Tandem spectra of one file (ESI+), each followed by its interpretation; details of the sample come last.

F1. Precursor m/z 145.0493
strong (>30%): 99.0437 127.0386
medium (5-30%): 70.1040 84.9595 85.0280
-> Peaks explained: 127.0386 C6H7O3+, 99.0437 C5H7O2+, 85.0280 C4H5O2+. Ion formula C6H9O4+; adduct and structure open. Confidence 1.00. Retention time: 1.6 min.

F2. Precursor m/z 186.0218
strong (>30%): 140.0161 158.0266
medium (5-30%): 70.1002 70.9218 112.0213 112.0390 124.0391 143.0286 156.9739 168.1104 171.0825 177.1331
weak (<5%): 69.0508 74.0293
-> Fragment formulas: 158.0266 C6H8NO2S+, 140.0161 C6H6NOS+, 112.0213 C5H6NS+. Ion formula C7H8NO3S+; adduct and structure open. Confidence 1.00. Retention time: 2.7 min.

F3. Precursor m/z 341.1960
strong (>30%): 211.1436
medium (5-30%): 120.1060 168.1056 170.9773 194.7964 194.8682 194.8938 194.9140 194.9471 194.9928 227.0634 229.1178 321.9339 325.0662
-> Not annotated. Retention time: 1.0 min.

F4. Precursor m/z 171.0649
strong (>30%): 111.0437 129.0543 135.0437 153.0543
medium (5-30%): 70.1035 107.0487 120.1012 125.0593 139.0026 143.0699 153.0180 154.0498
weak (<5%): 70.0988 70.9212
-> Main product ions: 135.0437 C8H7O2+, 129.0543 C6H9O3+. Ion C8H11O4+, likely [M+H]+ of C8H10O4; structure open. Confidence 0.95. Retention time: 4.1 min.

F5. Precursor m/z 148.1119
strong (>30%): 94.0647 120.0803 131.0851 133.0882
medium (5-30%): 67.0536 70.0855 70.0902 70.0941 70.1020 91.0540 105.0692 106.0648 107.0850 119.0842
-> Main product ions: 131.0851 C10H11+, 120.0803 C8H10N+, 107.0850 C8H11+, 106.0648 C7H8N+, 94.0647 C6H8N+, 91.0540 C7H7+. Ion formula C10H14N+; adduct and structure open. Confidence 1.00. Retention time: 3.3 min.

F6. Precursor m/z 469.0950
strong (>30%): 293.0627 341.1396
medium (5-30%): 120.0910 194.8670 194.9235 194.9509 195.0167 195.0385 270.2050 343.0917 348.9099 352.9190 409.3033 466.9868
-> Unassigned. Retention time: 2.4 min.

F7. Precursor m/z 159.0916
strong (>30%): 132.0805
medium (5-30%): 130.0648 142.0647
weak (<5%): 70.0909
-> Peaks explained: 142.0647 C10H8N+, 132.0805 C9H10N+, 130.0648 C9H8N+. Ion C10H11N2+, likely [M+H]+ of C10H10N2; structure open. Confidence 0.80. Retention time: 3.8 min.
Structure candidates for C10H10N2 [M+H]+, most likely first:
  1,2,3,4-tetrahydropyrrolo[2,3-b]indole, c1ccc2c3c([nH]c2c1)NCC3 0.15
  none of these 0.85

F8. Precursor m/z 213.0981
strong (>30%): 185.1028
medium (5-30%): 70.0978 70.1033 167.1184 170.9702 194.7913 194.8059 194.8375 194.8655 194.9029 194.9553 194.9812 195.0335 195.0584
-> No confident match or formula. Retention time: 2.6 min.

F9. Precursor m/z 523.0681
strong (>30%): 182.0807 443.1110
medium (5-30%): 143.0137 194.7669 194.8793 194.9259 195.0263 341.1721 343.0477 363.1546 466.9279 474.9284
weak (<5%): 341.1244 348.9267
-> Unassigned. Retention time: 1.4 min.

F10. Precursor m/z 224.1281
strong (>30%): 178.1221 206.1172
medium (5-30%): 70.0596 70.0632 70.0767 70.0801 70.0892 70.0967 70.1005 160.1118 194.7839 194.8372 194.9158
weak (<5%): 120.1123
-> Peaks explained: 206.1172 C12H16NO2+, 178.1221 C11H16NO+, 160.1118 C11H14N+. Ion formula C12H18NO3+; adduct and structure open. Confidence 1.00. Retention time: 3.5 min.

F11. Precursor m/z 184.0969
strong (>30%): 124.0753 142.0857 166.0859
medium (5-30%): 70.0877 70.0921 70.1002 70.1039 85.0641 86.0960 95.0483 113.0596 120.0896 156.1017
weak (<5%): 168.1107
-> Fragments: 166.0859 C9H12NO2+, 142.0857 C7H12NO2+, 124.0753 C7H10NO+, 113.0596 C6H9O2+, 86.0960 C5H12N+, 85.0641 C5H9O+. Ion formula C9H14NO3+; adduct and structure open. Confidence 0.99. Retention time: 2.7 min.

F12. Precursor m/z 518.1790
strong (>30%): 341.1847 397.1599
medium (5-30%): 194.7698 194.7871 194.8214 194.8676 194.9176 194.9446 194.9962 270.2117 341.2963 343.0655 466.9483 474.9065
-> No confident match or formula. Retention time: 1.4 min.

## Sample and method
Organism: Homo sapiens
Mass spectrometer: LTQ Orbitrap
Time: 24 h
Material: urine
Method: positive ionization, DDA, LTQ Orbitrap
Treatment: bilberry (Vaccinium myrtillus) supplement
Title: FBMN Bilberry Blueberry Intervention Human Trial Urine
